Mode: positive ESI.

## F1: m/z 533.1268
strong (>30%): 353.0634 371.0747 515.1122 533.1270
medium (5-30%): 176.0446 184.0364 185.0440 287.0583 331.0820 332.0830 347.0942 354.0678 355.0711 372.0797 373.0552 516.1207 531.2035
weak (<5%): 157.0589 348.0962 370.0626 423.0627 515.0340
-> Assigned ions: 371.0747 C17H16NaO8+, 353.0634 C17H14NaO7+, 347.0942 C12H20NaO10+, 331.0820 C17H15O7+, 185.0440 C8H9O5+. Ion C23H26NaO13+, likely [M+Na]+ of C23H26O13; structure open. RT 198 s.

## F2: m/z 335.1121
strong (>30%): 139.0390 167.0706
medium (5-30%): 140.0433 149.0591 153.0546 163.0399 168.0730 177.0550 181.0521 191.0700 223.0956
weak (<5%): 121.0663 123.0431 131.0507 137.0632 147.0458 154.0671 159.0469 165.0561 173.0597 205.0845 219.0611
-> Main product ions: 191.0700 C11H11O3+, 177.0550 C10H9O3+, 167.0706 C9H11O3+, 153.0546 C8H9O3+, 149.0591 C9H9O2+, 139.0390 C7H7O3+. Ion C17H19O7+, likely [M+H]+ of C17H18O7; structure open. RT 218 s.
Structure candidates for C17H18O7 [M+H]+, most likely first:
- COc1cc(C2Oc3cc(O)cc(O)c3CC2O)cc(OC)c1O 0.35
- COc1cc(C2Oc3cc(O)cc(O)c3CC2O)cc(O)c1OC (in silico) 0.04
- COc1cc(OC)c2c(c1)OC(c1cc(O)c(O)c(O)c1)C(O)C2 0.04
- something else 0.57

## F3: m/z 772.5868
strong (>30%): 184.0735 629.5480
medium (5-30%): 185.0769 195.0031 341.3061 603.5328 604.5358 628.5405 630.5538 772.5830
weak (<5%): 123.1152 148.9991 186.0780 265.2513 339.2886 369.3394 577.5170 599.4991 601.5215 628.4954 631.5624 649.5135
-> Main product ions: 341.3061 C21H41O3+, 184.0735 C5H15NO4P+. Ion formula C43H83NO8P+; adduct and structure open. Class: Glycerophospholipids. RT 585 s.

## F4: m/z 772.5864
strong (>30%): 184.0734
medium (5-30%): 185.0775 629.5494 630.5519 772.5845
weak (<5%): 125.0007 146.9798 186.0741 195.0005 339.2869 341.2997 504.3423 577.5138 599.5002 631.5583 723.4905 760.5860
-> Fragments: 629.5494 C41H73O4+, 184.0734 C5H15NO4P+. Ion formula C43H83NO8P+; adduct and structure open. RT 491 s.

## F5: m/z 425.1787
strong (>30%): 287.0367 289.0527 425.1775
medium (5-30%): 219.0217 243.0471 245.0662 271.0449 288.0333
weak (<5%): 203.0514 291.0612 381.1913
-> Ion C19H30NaO9+, likely [M+Na]+ of C19H30O9; structure open. RT 300 s.
Structure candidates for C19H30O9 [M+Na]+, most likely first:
- C=CC(C)(CCC=C(C)C)OC1OC(COC(=O)CC(=O)O)C(O)C(O)C1O 0.49
- CC(C)=CCCC(C)=CCOC1OC(COC(=O)CC(=O)O)C(O)C(O)C1O 0.18
- something else 0.33

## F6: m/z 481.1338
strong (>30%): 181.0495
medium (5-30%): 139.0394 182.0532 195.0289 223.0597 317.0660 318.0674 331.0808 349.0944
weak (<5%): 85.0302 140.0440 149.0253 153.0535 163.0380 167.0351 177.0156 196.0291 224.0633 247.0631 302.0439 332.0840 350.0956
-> Assigned ions: 331.0808 C17H15O7+, 317.0660 C16H13O7+, 223.0597 C11H11O5+, 195.0289 C9H7O5+, 181.0495 C9H9O4+, 139.0394 C7H7O3+. Ion C22H25O12+, likely [M+H]+ of C22H24O12; structure open. RT 204 s.

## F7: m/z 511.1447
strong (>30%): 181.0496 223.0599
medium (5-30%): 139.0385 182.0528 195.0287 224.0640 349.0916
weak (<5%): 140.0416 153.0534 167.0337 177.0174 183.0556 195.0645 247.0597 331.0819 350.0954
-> Assigned ions: 349.0916 C17H17O8+, 223.0599 C11H11O5+, 181.0496 C9H9O4+, 139.0385 C7H7O3+. Ion C23H27O13+, likely [M+H]+ of C23H26O13; structure open. RT 215 s.
Structure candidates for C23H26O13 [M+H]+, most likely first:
- COc1cc(C(=O)C(=Cc2c(O)cc(O)cc2O)OC2OC(CO)C(O)C(O)C2O)cc(OC)c1O 0.10
- something else 0.90

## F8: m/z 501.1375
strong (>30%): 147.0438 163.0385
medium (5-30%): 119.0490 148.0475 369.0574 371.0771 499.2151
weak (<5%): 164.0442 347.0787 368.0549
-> Fragments: 371.0771 C19H15O8+, 163.0385 C9H7O3+, 147.0438 C9H7O2+, 119.0490 C8H7O+. Ion C25H25O11+, likely [M+H]+ of C25H24O11; structure open. Class: Organooxygen compounds. RT 254 s.
Structure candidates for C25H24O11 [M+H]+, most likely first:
- O=C(C=Cc1ccc(O)c(O)c1)OC1CC(O)(C(=O)O)CC(O)C1OC(=O)C=Cc1ccc(O)cc1 0.06
- O=C(C=Cc1cccc(O)c1)OC1CC(O)(C(=O)O)CC(O)C1OC(=O)C=Cc1ccc(O)c(O)c1 0.06
- something else 0.88

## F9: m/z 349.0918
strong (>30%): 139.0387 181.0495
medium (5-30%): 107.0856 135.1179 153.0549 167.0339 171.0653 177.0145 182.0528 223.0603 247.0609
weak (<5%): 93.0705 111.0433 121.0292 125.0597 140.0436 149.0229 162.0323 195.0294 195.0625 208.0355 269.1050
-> Fragment formulas: 223.0603 C11H11O5+, 181.0495 C9H9O4+, 171.0653 C8H11O4+, 153.0549 C8H9O3+, 139.0387 C7H7O3+, 107.0856 C8H11+. Ion C17H17O8+, likely [M+H]+ of C17H16O8; structure open. RT 215 s.
Structure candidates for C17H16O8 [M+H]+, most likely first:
- 2-(4-hydroxy-3,5-dimethoxyphenyl)chromene-2,3,5,7-tetrol, COc1cc(C2(O)Oc3cc(O)cc(O)c3C=C2O)cc(OC)c1O 0.10
- COc1cc(OC)c2c(c1)OC(c1cc(O)c(O)c(O)c1)C(O)C2=O 0.03
- something else 0.87

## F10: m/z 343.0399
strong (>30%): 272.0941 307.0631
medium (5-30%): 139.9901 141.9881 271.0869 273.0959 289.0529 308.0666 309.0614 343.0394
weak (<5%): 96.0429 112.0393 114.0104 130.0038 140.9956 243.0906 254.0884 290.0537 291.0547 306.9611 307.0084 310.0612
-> Peaks explained: 307.0631 C18H12ClN2O+, 289.0529 C18H10ClN2+, 139.9901 C6H3ClNO+. Best structure, with high confidence: Boscalid, O=C(Nc1ccccc1-c1ccc(Cl)cc1)c1cccnc1Cl (C18H12Cl2N2O, [M+H]+). RT 374 s.
Structure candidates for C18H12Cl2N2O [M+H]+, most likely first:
- Boscalid, O=C(Nc1ccccc1-c1ccc(Cl)cc1)c1cccnc1Cl 0.91
- something else 0.09

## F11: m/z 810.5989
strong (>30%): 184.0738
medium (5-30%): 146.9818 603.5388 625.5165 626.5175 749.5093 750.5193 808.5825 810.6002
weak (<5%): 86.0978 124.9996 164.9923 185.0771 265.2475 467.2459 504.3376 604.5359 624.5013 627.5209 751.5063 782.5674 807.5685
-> Fragments: 626.5175 C40H68NO4+, 625.5165 C34H74O7P+, 184.0738 C5H15NO4P+. Ion C46H85NO8P+, likely [M+H]+ of C46H84NO8P; structure open. RT 494 s.

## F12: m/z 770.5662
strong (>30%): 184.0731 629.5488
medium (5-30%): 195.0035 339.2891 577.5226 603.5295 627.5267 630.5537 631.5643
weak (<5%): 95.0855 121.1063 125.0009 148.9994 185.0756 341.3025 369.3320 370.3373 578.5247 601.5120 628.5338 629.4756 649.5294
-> Ion formula C43H81NO8P+; adduct and structure open. RT 587 s.

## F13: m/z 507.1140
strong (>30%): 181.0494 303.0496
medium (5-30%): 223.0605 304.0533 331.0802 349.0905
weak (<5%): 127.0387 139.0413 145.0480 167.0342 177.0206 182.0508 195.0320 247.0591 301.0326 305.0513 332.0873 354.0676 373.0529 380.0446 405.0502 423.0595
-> Ion formula C23H23O13+; adduct and structure open. RT 202 s.

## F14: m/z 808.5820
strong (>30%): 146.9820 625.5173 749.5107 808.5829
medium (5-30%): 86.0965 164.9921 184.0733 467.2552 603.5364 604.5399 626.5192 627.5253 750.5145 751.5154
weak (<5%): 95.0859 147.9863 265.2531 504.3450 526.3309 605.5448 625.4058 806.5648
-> Main product ions: 749.5107 C41H75NaO8P+, 603.5364 C39H71O4+, 146.9820 C2H5NaO4P+. Ion formula C44H84NNaO8P+; adduct and structure open. RT 590 s.

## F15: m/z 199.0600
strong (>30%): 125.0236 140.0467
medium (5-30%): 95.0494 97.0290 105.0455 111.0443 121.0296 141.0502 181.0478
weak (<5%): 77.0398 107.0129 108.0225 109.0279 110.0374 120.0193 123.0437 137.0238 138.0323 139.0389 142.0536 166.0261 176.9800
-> Fragments: 125.0236 C6H5O3+, 95.0494 C6H7O+. Formula C9H10O5, ion [M+H]+. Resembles Syringic acid (COc1cc(C(=O)O)cc(OC)c1O) but not peak for peak; possibly an isomer. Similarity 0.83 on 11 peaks. RT 236 s.

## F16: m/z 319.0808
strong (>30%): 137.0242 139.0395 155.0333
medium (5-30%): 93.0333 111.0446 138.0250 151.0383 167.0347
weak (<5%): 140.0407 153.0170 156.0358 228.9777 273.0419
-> Peaks explained: 155.0333 C7H7O4+, 137.0242 C7H5O3+. Ion C16H15O7+, likely [M+H]+ of C16H14O7; structure open. RT 211 s.

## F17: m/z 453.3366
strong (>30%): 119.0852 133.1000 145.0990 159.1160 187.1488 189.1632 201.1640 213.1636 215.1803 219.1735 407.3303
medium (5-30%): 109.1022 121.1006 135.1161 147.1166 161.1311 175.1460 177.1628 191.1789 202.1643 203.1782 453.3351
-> Peaks explained: 407.3303 C29H43O+, 201.1640 C15H21+, 189.1632 C14H21+. Ion formula C30H45O3+; adduct and structure open. RT 365 s.

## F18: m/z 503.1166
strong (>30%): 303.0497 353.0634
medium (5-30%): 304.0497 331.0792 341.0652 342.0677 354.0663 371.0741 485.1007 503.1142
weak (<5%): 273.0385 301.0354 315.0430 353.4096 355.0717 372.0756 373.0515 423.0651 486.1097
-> Ion C22H24NaO12+, likely [M+Na]+ of C22H24O12; structure open. Another ion of the same compound would help confirm this. RT 203 s.

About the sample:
Source given for the study: food metagenome
Mass spectrometer: maXis
Study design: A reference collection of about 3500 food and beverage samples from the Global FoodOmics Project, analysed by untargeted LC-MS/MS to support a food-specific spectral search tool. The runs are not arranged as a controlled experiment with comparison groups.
Material: food and beverage
Extract: ethanol
Method: C18 RP-UHPLC, Bruker maXis Impact Q-TOF, positive mode LC-MS/MS
Data set: Global Foodomics dataset 3500
Keywords: food
